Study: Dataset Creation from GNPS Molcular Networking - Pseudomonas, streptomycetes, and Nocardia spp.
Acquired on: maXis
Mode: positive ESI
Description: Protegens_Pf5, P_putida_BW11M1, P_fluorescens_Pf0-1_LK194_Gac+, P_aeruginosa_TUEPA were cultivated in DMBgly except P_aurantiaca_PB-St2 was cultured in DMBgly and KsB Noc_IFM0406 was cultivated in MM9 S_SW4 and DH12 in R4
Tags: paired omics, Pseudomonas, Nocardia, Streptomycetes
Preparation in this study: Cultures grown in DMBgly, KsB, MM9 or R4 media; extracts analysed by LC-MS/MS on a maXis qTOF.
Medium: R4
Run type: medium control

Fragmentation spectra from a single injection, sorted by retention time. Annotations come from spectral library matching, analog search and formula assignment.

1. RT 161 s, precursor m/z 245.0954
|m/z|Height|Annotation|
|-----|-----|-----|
|181.097|100|C9H13N2O2+|
|125.071|14|C6H9N2O+|
|182.101|12||
|72.081|9|C4H10N+|
|70.065|6|C4H8N+|
|183.113|5|C9H15N2O2+|
|153.103|4||
|116.071|4||
|118.087|3||
|197.129|3||
Call: Likely formula C10H16N2O3S ([M+H]+, ion C10H17N2O3S+). Class: Carboxylic acids and derivatives. (p = 0.97).
Possible structures for C10H16N2O3S [M+H]+ (probability): Cyclo(L-Pro-OMet), C[S+]([O-])CCC1NC(=O)C2CCCN2C1=O, p=0.36; not listed, p=0.64

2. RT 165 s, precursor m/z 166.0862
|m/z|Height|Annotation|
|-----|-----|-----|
|120.081|100|C8H10N+ phenylalanine immonium|
|103.054|27|C8H7+|
|121.084|10||
|70.065|7||
|93.070|6|C7H9+|
|79.055|3|C6H7+|
|107.049|3|C7H7O+|
|91.054|2|C7H7+ benzyl/tropylium|
|104.058|2||
|98.060|2||
Call: Neutral formula C9H11NO2 ([M+H]+); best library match Phenylalanine, SMILES NC(Cc1ccccc1)C(=O)O.

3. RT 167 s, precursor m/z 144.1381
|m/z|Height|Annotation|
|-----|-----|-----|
|83.086|100|C6H11+|
|70.065|72|C4H8N+|
|62.060|62|C2H8NO+|
|84.081|44|C5H10N+|
|113.030|43||
|98.060|25||
|144.139|15|precursor|
|86.060|15|C4H8NO+|
|126.038|13||
|85.029|10||
Call: Likely formula C8H17NO ([M+H]+, ion C8H18NO+). (p = 0.92)

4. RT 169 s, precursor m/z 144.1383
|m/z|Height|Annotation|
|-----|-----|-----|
|83.086|100|C6H11+|
|70.065|78|C4H8N+|
|62.060|69|C2H8NO+|
|84.081|58|C5H10N+|
|113.030|46||
|98.060|35||
|86.060|18|C4H8NO+|
|126.037|16||
|118.065|10||
|91.053|10||
Call: Likely formula C8H17NO ([M+H]+, ion C8H18NO+). (p = 0.95)

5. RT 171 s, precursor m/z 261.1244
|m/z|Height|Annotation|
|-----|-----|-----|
|217.134|100|C13H17N2O+|
|72.081|22|C4H10N+|
|70.065|17|C4H8N+|
|261.126|15|precursor|
|218.138|14||
|197.129|11||
|107.049|10|C7H7O+|
|136.076|10|C8H10NO+|
|118.087|7|C5H12NO2+|
|128.071|5|C6H10NO2+|
Call: [M+H]+ of C14H16N2O3: cyclo(tyrosyl-prolyl), O=C1NC(Cc2ccc(O)cc2)C(=O)N2CCCC12, or an isomer much like it. (p = 0.97).
Possible structures for C14H16N2O3 [M+H]+ (probability): cyclo(tyrosyl-prolyl), O=C1NC(Cc2ccc(O)cc2)C(=O)N2CCCC12, p=0.33; not listed, p=0.67

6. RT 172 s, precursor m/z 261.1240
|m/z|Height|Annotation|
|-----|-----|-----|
|217.134|100|C13H17N2O+|
|70.065|28|C4H8N+|
|72.081|21|C4H10N+|
|136.076|17|C8H10NO+|
|107.049|15|C7H7O+|
|261.126|15|precursor|
|218.137|15||
|197.129|13||
|118.086|8|C5H12NO2+|
|98.060|7|C5H8NO+|
Call: [M+H]+ of C14H16N2O3: cyclo(tyrosyl-prolyl), O=C1NC(Cc2ccc(O)cc2)C(=O)N2CCCC12, or an isomer much like it. Class: Carboxylic acids and derivatives. (p = 0.97).
Possible structures for C14H16N2O3 [M+H]+ (probability): cyclo(tyrosyl-prolyl), O=C1NC(Cc2ccc(O)cc2)C(=O)N2CCCC12, p=0.33; not listed, p=0.67

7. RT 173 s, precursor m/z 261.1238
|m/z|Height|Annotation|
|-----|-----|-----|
|217.134|100|C13H17N2O+|
|70.065|36|C4H8N+|
|136.076|31|C8H10NO+|
|107.049|26|C7H7O+|
|261.126|18|precursor|
|72.081|17|C4H10N+|
|197.129|13||
|218.137|12||
|98.060|8|C5H8NO+|
|118.087|7|C5H12NO2+|
Call: [M+H]+ of C14H16N2O3: cyclo(tyrosyl-prolyl), O=C1NC(Cc2ccc(O)cc2)C(=O)N2CCCC12, or an isomer much like it. Class: Carboxylic acids and derivatives. (p = 0.97).
Possible structures for C14H16N2O3 [M+H]+ (probability): cyclo(tyrosyl-prolyl), O=C1NC(Cc2ccc(O)cc2)C(=O)N2CCCC12, p=0.33; not listed, p=0.67

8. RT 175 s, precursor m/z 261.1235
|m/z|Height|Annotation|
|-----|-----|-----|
|217.134|100|C13H17N2O+|
|70.065|56|C4H8N+|
|136.076|53|C8H10NO+|
|107.049|42|C7H7O+|
|261.125|28|precursor|
|197.129|17||
|98.060|16|C5H8NO+|
|218.137|14||
|72.081|13|C4H10N+|
|155.082|13|C7H11N2O2+|
Call: [M+H]+ of C14H16N2O3: cyclo(tyrosyl-prolyl), O=C1NC(Cc2ccc(O)cc2)C(=O)N2CCCC12, or an isomer much like it. (p = 0.97).
Possible structures for C14H16N2O3 [M+H]+ (probability): cyclo(tyrosyl-prolyl), O=C1NC(Cc2ccc(O)cc2)C(=O)N2CCCC12, p=0.33; not listed, p=0.67

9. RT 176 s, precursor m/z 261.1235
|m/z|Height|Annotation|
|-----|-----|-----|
|217.134|100|C13H17N2O+|
|136.076|96|C8H10NO+|
|70.065|90|C4H8N+|
|107.049|69|C7H7O+|
|261.125|34|precursor|
|98.060|26|C5H8NO+|
|197.129|25||
|155.082|20|C7H11N2O2+|
|154.074|14|C7H10N2O2+•|
|218.137|14||
Call: [M+H]+ of C14H16N2O3: cyclo(tyrosyl-prolyl), O=C1NC(Cc2ccc(O)cc2)C(=O)N2CCCC12, or an isomer much like it. Class: Carboxylic acids and derivatives. (p = 0.95).
Possible structures for C14H16N2O3 [M+H]+ (probability): cyclo(tyrosyl-prolyl), O=C1NC(Cc2ccc(O)cc2)C(=O)N2CCCC12, p=0.47; not listed, p=0.53

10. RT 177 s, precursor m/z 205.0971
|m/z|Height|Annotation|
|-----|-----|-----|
|146.060|100|C9H8NO+|
|118.065|47|C8H8N+|
|188.071|27|C11H10NO2+|
|144.081|26|C10H10N+|
|132.081|16|C9H10N+|
|147.063|10||
|159.092|9|C10H11N2+ tryptophan immonium|
|96.044|9||
|170.060|9|C11H8NO+|
|98.096|7||
Call: Putatively Tryptophan (C11H12N2O2, [M+H]+): NC(Cc1c[nH]c2ccccc12)C(=O)O. Belongs to Organoheterocyclic compounds > Indoles and derivatives.

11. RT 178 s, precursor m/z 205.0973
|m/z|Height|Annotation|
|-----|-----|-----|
|146.060|100|C9H8NO+|
|118.065|46|C8H8N+|
|188.071|28|C11H10NO2+|
|144.081|28|C10H10N+|
|132.081|12|C9H10N+|
|147.064|10||
|159.092|9|C10H11N2+ tryptophan immonium|
|170.060|8|C11H8NO+|
|96.045|8||
|98.096|7||
Call: Tryptophan, C11H12N2O2, [M+H]+, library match (level 2). SMILES NC(Cc1c[nH]c2ccccc12)C(=O)O

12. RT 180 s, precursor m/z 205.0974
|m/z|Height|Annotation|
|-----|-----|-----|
|146.060|100|C9H8NO+|
|118.065|46|C8H8N+|
|188.071|28|C11H10NO2+|
|144.081|27|C10H10N+|
|132.081|14|C9H10N+|
|147.064|10||
|170.061|9|C11H8NO+|
|159.092|9|C10H11N2+ tryptophan immonium|
|98.097|7||
|143.073|7||
Call: [M+H]+, C11H12N2O2, c1ccc2[nH]cc(CC(N)C(=O)O)c2c1, Tryptophan [level 2]. Belongs to Organoheterocyclic compounds / Indoles and derivatives.

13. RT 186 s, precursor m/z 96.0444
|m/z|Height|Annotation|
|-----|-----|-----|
|96.044|100|precursor|
|68.050|15|C4H6N+|
|78.034|11|C5H4N+|
|82.014|2||
|69.045|1||
|67.042|1||
|69.053|1||
|70.066|1||
|83.016|1||
|79.022|1||
Call: Likely formula C5H5NO ([M+H]+, ion C5H6NO+). (p = 0.95).
Possible structures for C5H5NO [M+H]+ (probability): 3-hydroxypyridine, Oc1cccnc1, p=0.30; 2-Pyridone, O=c1cccc[nH]1, p=0.11; 4-Pyridinol, O=c1cc[nH]cc1, p=0.10; not listed, p=0.49

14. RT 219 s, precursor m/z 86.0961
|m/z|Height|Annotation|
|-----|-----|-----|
|70.065|100|C4H8N+|
|86.097|85|precursor|
|56.049|63|C3H6N+|
|69.069|63|C5H9+|
|57.057|56||
|84.080|24||
|72.044|19||
|71.049|19||
|56.965|17||
|58.065|15|C3H8N+|
Call: Likely formula C5H11N ([M+H]+, ion C5H12N+). (p = 0.96).
Possible structures for C5H11N [M+H]+ (probability): Piperidine, C1CCNCC1, p=0.10; not listed, p=0.90

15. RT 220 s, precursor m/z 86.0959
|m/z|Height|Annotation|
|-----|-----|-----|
|70.065|100|C4H8N+|
|86.096|64|precursor|
|69.070|62|C5H9+|
|57.057|50||
|56.050|49|C3H6N+|
|69.033|41||
|71.072|39||
|84.081|15||
|72.044|14||
|71.050|11||
Call: Likely formula C5H11N ([M+H]+, ion C5H12N+). (p = 0.98).
Possible structures for C5H11N [M+H]+ (probability): Piperidine, C1CCNCC1, p=0.10; not listed, p=0.90

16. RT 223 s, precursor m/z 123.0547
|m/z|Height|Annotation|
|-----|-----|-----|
|80.049|100|C5H6N+|
|123.055|68|precursor|
|78.034|27|C5H4N+|
|96.044|11|C5H6NO+|
|81.053|6||
|106.029|5|C6H4NO+|
|83.061|4||
|79.038|2||
|105.045|2||
Call: Nicotinamide, NC(=O)c1cccnc1; C6H6N2O, [M+H]+. No standard was run. Class: Pyridines and derivatives. (p = 0.91).
Possible structures for C6H6N2O [M+H]+ (probability): Nicotinamide, NC(=O)c1cccnc1, p=0.91; not listed, p=0.09

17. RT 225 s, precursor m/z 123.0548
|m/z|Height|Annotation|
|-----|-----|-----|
|80.050|100|C5H6N+|
|123.055|65|precursor|
|78.034|27|C5H4N+|
|96.045|12|C5H6NO+|
|106.029|6|C6H4NO+|
|81.053|6||
|83.061|5||
|79.038|2||
|105.045|2||
|95.060|1||
Call: Nicotinamide, NC(=O)c1cccnc1; C6H6N2O, [M+H]+. No standard was run. (p = 0.91).
Possible structures for C6H6N2O [M+H]+ (probability): Nicotinamide, NC(=O)c1cccnc1, p=0.91; not listed, p=0.09

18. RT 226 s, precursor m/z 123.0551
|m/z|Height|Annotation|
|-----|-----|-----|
|80.050|100|C5H6N+|
|123.055|65|precursor|
|78.034|26|C5H4N+|
|96.044|13|C5H6NO+|
|81.053|6||
|106.029|6|C6H4NO+|
|83.060|6||
|79.039|2||
|105.045|2||
Call: Nicotinamide, NC(=O)c1cccnc1; C6H6N2O, [M+H]+. No standard was run. (p = 0.91).
Possible structures for C6H6N2O [M+H]+ (probability): Nicotinamide, NC(=O)c1cccnc1, p=0.91; not listed, p=0.09

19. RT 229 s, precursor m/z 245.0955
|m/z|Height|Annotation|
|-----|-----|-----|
|181.098|100|C9H13N2O2+|
|125.071|51|C6H9N2O+|
|182.101|12||
|153.103|12|C8H13N2O+|
|70.065|7|C4H8N+|
|86.096|7|C5H12N+|
|84.045|6|C4H6NO+|
|159.068|5||
|153.066|5|C7H9N2O2+|
|72.081|4|C4H10N+|
Call: Likely formula C10H16N2O3S ([M+H]+, ion C10H17N2O3S+). Class: Carboxylic acids and derivatives. (p = 0.96).
Possible structures for C10H16N2O3S [M+H]+ (probability): Cyclo(L-Pro-OMet), C[S+]([O-])CCC1NC(=O)C2CCCN2C1=O, p=0.45; not listed, p=0.55

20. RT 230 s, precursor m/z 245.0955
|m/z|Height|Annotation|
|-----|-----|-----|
|181.098|100|C9H13N2O2+|
|125.071|47|C6H9N2O+|
|182.101|11||
|153.102|10|C8H13N2O+|
|70.065|6|C4H8N+|
|153.066|5|C7H9N2O2+|
|159.068|4||
|126.074|4||
|72.081|4||
|86.097|4||
Call: Likely formula C10H16N2O3S ([M+H]+, ion C10H17N2O3S+). (p = 0.97).
Possible structures for C10H16N2O3S [M+H]+ (probability): Cyclo(L-Pro-OMet), C[S+]([O-])CCC1NC(=O)C2CCCN2C1=O, p=0.45; not listed, p=0.55
